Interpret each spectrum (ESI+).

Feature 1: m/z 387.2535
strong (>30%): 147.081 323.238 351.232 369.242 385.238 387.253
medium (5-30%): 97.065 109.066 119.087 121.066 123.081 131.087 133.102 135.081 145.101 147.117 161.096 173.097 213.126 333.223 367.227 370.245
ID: Composition C24H35O4+; not identified further. Class: Steroids and steroid derivatives. Confidence 0.97. tR 3.3 min.
Annotated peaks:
- 387.253 C24H35O4+ precursor
- 369.242 C24H33O3+
- 351.232 C24H31O2+
- 333.223 C24H29O+
- 323.238 C23H31O+
- 173.097 C12H13O+
- 161.096 C11H13O+
- 147.117 C11H15+
- 147.081 C10H11O+
- 145.101 C11H13+
- 135.081 C9H11O+
- 133.102 C10H13+
- 131.087 C10H11+
- 123.081 C8H11O+
- 121.066 C8H9O+
- 109.066 C7H9O+
- 97.065 C6H9O+

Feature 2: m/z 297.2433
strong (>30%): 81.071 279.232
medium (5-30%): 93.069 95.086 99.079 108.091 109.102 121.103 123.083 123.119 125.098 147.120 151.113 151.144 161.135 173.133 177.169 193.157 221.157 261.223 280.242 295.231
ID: Composition C18H33O3+; not identified further. Confidence 1.00. tR 3.3 min.
Annotated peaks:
- 279.232 C18H31O2+
- 261.223 C18H29O+
- 151.113 C10H15O+
- 109.102 C8H13+
- 95.086 C7H11+
- 93.069 C7H9+
- 81.071 C6H9+

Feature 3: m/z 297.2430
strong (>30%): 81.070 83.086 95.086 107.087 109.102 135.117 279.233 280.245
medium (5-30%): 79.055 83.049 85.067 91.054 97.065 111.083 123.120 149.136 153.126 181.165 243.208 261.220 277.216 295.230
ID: Composition C18H33O3+; not identified further. Confidence 1.00. tR 3.3 min.
Annotated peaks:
- 279.233 C18H31O2+
- 135.117 C10H15+
- 109.102 C8H13+
- 107.087 C8H11+
- 97.065 C6H9O+
- 95.086 C7H11+
- 91.054 C7H7+
- 83.086 C6H11+
- 83.049 C5H7O+
- 81.070 C6H9+
- 79.055 C6H7+

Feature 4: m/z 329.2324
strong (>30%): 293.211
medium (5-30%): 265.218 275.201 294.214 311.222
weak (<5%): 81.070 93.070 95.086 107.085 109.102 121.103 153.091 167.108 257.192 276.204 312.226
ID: C18H33O5+; most likely C18H32O5 as [M+H]+. No structure assigned. Confidence 0.80. tR 3.3 min.
Annotated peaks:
- 311.222 C18H31O4+
- 293.211 C18H29O3+
- 275.201 C18H27O2+
- 265.218 C17H29O2+
- 81.070 C6H9+

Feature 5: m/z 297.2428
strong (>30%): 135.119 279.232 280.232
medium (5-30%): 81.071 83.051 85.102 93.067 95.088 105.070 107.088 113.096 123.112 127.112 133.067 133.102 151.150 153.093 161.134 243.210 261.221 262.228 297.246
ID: Composition C18H33O3+; not identified further. Confidence 1.00. tR 3.3 min.
Annotated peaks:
- 297.246 C18H33O3+ precursor
- 279.232 C18H31O2+
- 262.228 C18H30O+•
- 261.221 C18H29O+
- 243.210 C18H27+
- 133.102 C10H13+
- 127.112 C8H15O+
- 113.096 C7H13O+
- 105.070 C8H9+
- 85.102 C6H13+

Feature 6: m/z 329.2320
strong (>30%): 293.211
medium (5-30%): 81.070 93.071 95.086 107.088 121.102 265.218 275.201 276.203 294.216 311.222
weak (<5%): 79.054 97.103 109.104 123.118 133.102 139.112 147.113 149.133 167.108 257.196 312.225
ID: C18H33O5+; most likely C18H32O5 as [M+H]+. No structure assigned. Class: Fatty Acyls. Confidence 0.70. tR 3.3 min.
Annotated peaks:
- 311.222 C18H31O4+
- 293.211 C18H29O3+
- 275.201 C18H27O2+
- 265.218 C17H29O2+
- 121.102 C9H13+
- 95.086 C7H11+
- 93.071 C7H9+
- 81.070 C6H9+

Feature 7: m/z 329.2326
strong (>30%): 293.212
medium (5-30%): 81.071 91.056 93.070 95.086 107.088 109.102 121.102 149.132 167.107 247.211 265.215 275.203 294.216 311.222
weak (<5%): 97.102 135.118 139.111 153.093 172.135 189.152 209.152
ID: Composition C18H33O5+; not identified further. Class: Fatty Acyls. Confidence 1.00. tR 3.4 min.
Annotated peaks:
- 311.222 C18H31O4+
- 293.212 C18H29O3+
- 275.203 C18H27O2+
- 167.107 C10H15O2+
- 149.132 C11H17+
- 139.111 C9H15O+
- 121.102 C9H13+
- 109.102 C8H13+
- 97.102 C7H13+
- 95.086 C7H11+
- 93.070 C7H9+
- 81.071 C6H9+

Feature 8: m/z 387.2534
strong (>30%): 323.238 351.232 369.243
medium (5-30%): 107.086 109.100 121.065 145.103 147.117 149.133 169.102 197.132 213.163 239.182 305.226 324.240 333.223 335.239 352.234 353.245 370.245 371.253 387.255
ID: Composition C24H35O4+; not identified further. Confidence 0.99. tR 3.4 min.
Annotated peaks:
- 387.255 C24H35O4+ precursor
- 369.243 C24H33O3+
- 351.232 C24H31O2+
- 333.223 C24H29O+
- 323.238 C23H31O+
- 305.226 C23H29+
- 197.132 C15H17+
- 169.102 C13H13+
- 149.133 C11H17+
- 147.117 C11H15+
- 121.065 C8H9O+
- 109.100 C8H13+
- 107.086 C8H11+

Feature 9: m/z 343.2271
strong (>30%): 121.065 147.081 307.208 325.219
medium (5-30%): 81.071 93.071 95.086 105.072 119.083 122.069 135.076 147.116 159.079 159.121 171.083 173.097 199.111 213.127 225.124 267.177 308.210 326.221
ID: C22H31O3+; most likely C22H30O3 as [M+H]+. No structure assigned. Class: Steroids and steroid derivatives. Confidence 0.81. tR 3.4 min.
Annotated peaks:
- 325.219 C22H29O2+
- 307.208 C22H27O+
- 213.127 C15H17O+
- 199.111 C14H15O+
- 173.097 C12H13O+
- 147.116 C11H15+
- 147.081 C10H11O+
- 121.065 C8H9O+
- 95.086 C7H11+
- 93.071 C7H9+
- 81.071 C6H9+

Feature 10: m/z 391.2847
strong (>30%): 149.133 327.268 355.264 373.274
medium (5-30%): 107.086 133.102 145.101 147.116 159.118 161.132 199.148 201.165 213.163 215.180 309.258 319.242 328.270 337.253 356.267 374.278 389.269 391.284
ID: C24H39O4+; most likely C24H38O4 as [M+H]+. No structure assigned. Class: Steroids and steroid derivatives. Confidence 0.96. tR 3.4 min.
Annotated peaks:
- 391.284 C24H39O4+ precursor
- 373.274 C24H37O3+
- 355.264 C24H35O2+
- 337.253 C24H33O+
- 327.268 C23H35O+
- 319.242 C24H31+
- 309.258 C23H33+
- 215.180 C16H23+
- 213.163 C16H21+
- 201.165 C15H21+
- 199.148 C15H19+
- 161.132 C12H17+
- 159.118 C12H15+
- 149.133 C11H17+
- 147.116 C11H15+
- 145.101 C11H13+
- 133.102 C10H13+
- 107.086 C8H11+
Chance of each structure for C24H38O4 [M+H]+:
- 12-Ketolithocholic acid, CC(CCC(=O)O)C1CCC2C3CCC4CC(O)CCC4(C)C3CC(=O)C12C: 0.21
- 3beta-Hydroxy-11-oxo-5beta-cholan-24-oic Acid, CC(CCC(=O)O)C1CCC2C3CCC4CC(O)CCC4(C)C3C(=O)CC12C: 0.06
- 3a,7k-chenodeoxy-cholic-acid, CC(CCC(=O)O)C1CCC2C3C(=O)CC4CC(O)CCC4(C)C3CCC12C: 0.06
- 7beta-Hydroxy-12-oxo-5beta-cholan-24-oic Acid, CC(CCC(=O)O)C1CCC2C3C(O)CC4CCCCC4(C)C3CC(=O)C12C: 0.03
- something else: 0.64

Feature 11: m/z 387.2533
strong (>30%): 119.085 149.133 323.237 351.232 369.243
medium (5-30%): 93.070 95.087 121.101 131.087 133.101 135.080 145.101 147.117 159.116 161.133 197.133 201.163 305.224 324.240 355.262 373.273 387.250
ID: Composition C24H35O4+; not identified further. Class: Steroids and steroid derivatives. Confidence 0.99. tR 3.4 min.
Annotated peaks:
- 387.250 C24H35O4+ precursor
- 369.243 C24H33O3+
- 351.232 C24H31O2+
- 323.237 C23H31O+
- 201.163 C15H21+
- 197.133 C15H17+
- 161.133 C12H17+
- 159.116 C12H15+
- 149.133 C11H17+
- 147.117 C11H15+
- 145.101 C11H13+
- 135.080 C9H11O+
- 133.101 C10H13+
- 131.087 C10H11+
- 121.101 C9H13+
- 119.085 C9H11+
- 95.087 C7H11+
- 93.070 C7H9+

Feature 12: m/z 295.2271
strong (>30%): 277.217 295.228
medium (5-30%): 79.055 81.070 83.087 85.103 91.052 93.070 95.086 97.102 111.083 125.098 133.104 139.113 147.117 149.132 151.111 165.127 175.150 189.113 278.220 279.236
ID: Composition C18H31O3+; not identified further. Confidence 1.00. tR 3.6 min.
Annotated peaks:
- 295.228 C18H31O3+ precursor
- 277.217 C18H29O2+
- 165.127 C11H17O+
- 149.132 C11H17+
- 147.117 C11H15+
- 97.102 C7H13+
- 95.086 C7H11+
- 93.070 C7H9+
- 83.087 C6H11+
- 81.070 C6H9+
- 79.055 C6H7+

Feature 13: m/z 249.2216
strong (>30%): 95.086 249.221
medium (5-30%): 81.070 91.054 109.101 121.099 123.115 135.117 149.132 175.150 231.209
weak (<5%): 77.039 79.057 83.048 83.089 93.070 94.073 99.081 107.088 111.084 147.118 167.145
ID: Composition C17H29O+; not identified further. Confidence 1.00. tR 3.6 min.
Annotated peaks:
- 249.221 C17H29O+ precursor
- 149.132 C11H17+
- 147.118 C11H15+
- 135.117 C10H15+
- 109.101 C8H13+
- 99.081 C6H11O+
- 95.086 C7H11+
- 93.070 C7H9+
- 91.054 C7H7+
- 81.070 C6H9+
- 77.039 C6H5+

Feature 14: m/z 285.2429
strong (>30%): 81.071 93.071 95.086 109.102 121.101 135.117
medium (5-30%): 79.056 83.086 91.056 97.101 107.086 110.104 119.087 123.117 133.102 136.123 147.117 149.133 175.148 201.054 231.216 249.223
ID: Composition C17H33O3+; not identified further. Confidence 0.99. tR 3.7 min.
Annotated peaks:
- 249.223 C17H29O+
- 149.133 C11H17+
- 147.117 C11H15+
- 135.117 C10H15+
- 133.102 C10H13+
- 123.117 C9H15+
- 121.101 C9H13+
- 109.102 C8H13+
- 107.086 C8H11+
- 97.101 C7H13+
- 95.086 C7H11+
- 93.071 C7H9+
- 83.086 C6H11+
- 81.071 C6H9+

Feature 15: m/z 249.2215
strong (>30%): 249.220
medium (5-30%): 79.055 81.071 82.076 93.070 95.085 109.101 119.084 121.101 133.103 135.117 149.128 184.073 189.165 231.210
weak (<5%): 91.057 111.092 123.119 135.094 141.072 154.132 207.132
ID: Composition C17H29O+; not identified further. Another ion of the same compound would help confirm this. Confidence 0.97. tR 3.7 min.
Annotated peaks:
- 249.220 C17H29O+ precursor
- 231.210 C17H27+
- 189.165 C14H21+
- 135.117 C10H15+
- 121.101 C9H13+
- 109.101 C8H13+
- 95.085 C7H11+
- 93.070 C7H9+
- 81.071 C6H9+

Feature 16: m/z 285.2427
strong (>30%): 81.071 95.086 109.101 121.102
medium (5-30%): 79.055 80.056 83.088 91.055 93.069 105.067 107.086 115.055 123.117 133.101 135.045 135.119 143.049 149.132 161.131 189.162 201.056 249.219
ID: Composition C17H33O3+; not identified further. Confidence 0.99. tR 3.7 min.
Annotated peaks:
- 149.132 C11H17+
- 133.101 C10H13+
- 123.117 C9H15+
- 121.102 C9H13+
- 109.101 C8H13+
- 107.086 C8H11+
- 95.086 C7H11+
- 91.055 C7H7+
- 81.071 C6H9+
- 79.055 C6H7+

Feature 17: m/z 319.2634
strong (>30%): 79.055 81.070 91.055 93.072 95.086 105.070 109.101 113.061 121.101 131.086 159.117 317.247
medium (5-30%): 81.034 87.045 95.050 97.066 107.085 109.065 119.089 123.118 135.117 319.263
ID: Composition C21H35O2+; not identified further. Confidence 1.00. tR 3.7 min.
Annotated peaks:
- 319.263 C21H35O2+ precursor
- 159.117 C12H15+
- 135.117 C10H15+
- 131.086 C10H11+
- 121.101 C9H13+
- 113.061 C6H9O2+
- 109.101 C8H13+
- 109.065 C7H9O+
- 105.070 C8H9+
- 97.066 C6H9O+
- 95.086 C7H11+
- 95.050 C6H7O+
- 91.055 C7H7+
- 81.070 C6H9+
- 81.034 C5H5O+
- 79.055 C6H7+

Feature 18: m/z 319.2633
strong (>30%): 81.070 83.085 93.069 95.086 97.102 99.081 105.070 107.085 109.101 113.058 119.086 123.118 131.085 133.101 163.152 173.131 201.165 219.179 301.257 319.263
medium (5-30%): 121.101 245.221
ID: Composition C21H35O2+; not identified further. Confidence 1.00. tR 3.7 min.
Annotated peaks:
- 319.263 C21H35O2+ precursor
- 201.165 C15H21+
- 133.101 C10H13+
- 121.101 C9H13+
- 119.086 C9H11+
- 109.101 C8H13+
- 107.085 C8H11+
- 105.070 C8H9+
- 99.081 C6H11O+
- 97.102 C7H13+
- 95.086 C7H11+
- 93.069 C7H9+
- 83.085 C6H11+
- 81.070 C6H9+
Chance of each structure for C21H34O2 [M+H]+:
- 3alpha-hydroxy-5alpha-pregnan-20-one, CC(=O)C1CCC2C3CCC4CC(O)CCC4(C)C3CCC12C: 0.30
- Methasterone, CC1CC2(C)C(CCC3C2CCC2(C)C3CCC2(C)O)CC1=O: 0.08
- CC12CCC(O)CC1CCC1C2CCC2(C)C1CCC21CCO1: 0.07
- something else: 0.55

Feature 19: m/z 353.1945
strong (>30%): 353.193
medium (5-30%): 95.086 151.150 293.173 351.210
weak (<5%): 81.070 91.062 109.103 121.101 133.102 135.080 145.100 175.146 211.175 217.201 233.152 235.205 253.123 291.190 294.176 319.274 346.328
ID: C17H30NaO6+; most likely C17H30O6 as [M+Na]+. No structure assigned. Confidence 0.96. tR 3.8 min.
Annotated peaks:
- 353.193 C17H30NaO6+ precursor
- 293.173 C15H26NaO4+
- 233.152 C13H22NaO2+
- 133.102 C10H13+
- 121.101 C9H13+
- 95.086 C7H11+
- 81.070 C6H9+
Chance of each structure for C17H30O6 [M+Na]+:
- (3,7-diacetyloxy-2,8-dimethylnonan-5-yl) acetate, CC(=O)OC(CC(OC(C)=O)C(C)C)CC(OC(C)=O)C(C)C: 0.11
- 2,2-bis(acetyloxymethyl)nonyl acetate, CCCCCCCC(COC(C)=O)(COC(C)=O)COC(C)=O: 0.11
- something else: 0.78

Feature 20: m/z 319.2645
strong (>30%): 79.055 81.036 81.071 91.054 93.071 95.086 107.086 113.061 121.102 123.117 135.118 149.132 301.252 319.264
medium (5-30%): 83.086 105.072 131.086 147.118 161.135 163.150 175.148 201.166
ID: Composition C21H35O2+; not identified further. Confidence 1.00. tR 3.8 min.
Annotated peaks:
- 319.264 C21H35O2+ precursor
- 301.252 C21H33O+
- 175.148 C13H19+
- 149.132 C11H17+
- 131.086 C10H11+
- 123.117 C9H15+
- 121.102 C9H13+
- 107.086 C8H11+
- 95.086 C7H11+
- 93.071 C7H9+
- 91.054 C7H7+
- 83.086 C6H11+
- 81.071 C6H9+
- 79.055 C6H7+

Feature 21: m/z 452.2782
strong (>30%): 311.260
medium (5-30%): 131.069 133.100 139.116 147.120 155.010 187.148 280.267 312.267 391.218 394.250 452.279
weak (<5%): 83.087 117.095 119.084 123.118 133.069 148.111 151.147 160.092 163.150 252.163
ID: Level 3: LPE 16:1 | C21H42NO7P | [M+H]+. tR 3.8 min.
Annotated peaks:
- 452.279 C21H43NO7P+ precursor
- 311.260 C19H35O3+
- 187.148 C14H19+
- 155.010 C3H8O5P+

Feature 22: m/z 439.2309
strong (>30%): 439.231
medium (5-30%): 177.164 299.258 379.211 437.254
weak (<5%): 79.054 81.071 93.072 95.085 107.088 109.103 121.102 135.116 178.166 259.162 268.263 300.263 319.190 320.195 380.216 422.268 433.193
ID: C21H36NaO8+; most likely C21H36O8 as [M+Na]+. No structure assigned. Confidence 0.98. tR 3.8 min.
Annotated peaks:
- 439.231 C21H36NaO8+ precursor
- 299.258 C18H35O3+
- 177.164 C13H21+
- 135.116 C10H15+
- 121.102 C9H13+
- 95.085 C7H11+
- 79.054 C6H7+

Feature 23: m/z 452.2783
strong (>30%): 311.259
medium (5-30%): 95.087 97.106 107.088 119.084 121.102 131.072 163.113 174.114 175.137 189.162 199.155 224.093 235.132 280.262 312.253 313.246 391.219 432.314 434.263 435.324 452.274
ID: LPE 16:1, C21H42NO7P, [M+H]+; lysophosphatidylethanolamine by its class-specific fragments. Double-bond position and branching are not determined. tR 3.8 min.
Annotated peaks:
- 452.274 C21H43NO7P+ precursor
- 312.253 C18H34NO3+
- 311.259 C19H35O3+
- 224.093 C11H14NO4+
- 163.113 C11H15O+
- 121.102 C9H13+

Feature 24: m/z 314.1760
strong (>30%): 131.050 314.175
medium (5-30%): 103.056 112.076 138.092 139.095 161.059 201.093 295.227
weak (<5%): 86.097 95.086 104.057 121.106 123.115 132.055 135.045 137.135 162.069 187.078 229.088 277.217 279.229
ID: Composition C19H24NO3+; not identified further. Class: Benzodioxoles. Confidence 1.00. tR 3.9 min.
Annotated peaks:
- 314.175 C19H24NO3+ precursor
- 161.059 C10H9O2+
- 138.092 C8H12NO+
- 131.050 C9H7O+
- 112.076 C6H10NO+
- 95.086 C7H11+
- 86.097 C5H12N+

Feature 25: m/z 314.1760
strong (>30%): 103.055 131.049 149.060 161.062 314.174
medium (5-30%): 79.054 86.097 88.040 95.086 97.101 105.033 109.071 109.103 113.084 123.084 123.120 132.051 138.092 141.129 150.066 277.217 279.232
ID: Composition C19H24NO3+; not identified further. Confidence 0.91. tR 3.9 min.
Annotated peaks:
- 314.174 C19H24NO3+ precursor
- 149.060 C9H9O2+
- 138.092 C8H12NO+
- 131.049 C9H7O+
- 103.055 C8H7+
- 97.101 C7H13+
- 95.086 C7H11+
- 88.040 C3H6NO2+
- 86.097 C5H12N+
- 79.054 C6H7+

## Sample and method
Species: Homo sapiens
MS platform: maXis
Material: feces (swab extract)
Extract: 90% ethanol
Method: RP C18 LC-MS/MS positive, maXis qTOF
Data set: AMG 500 antibiotics 09222016
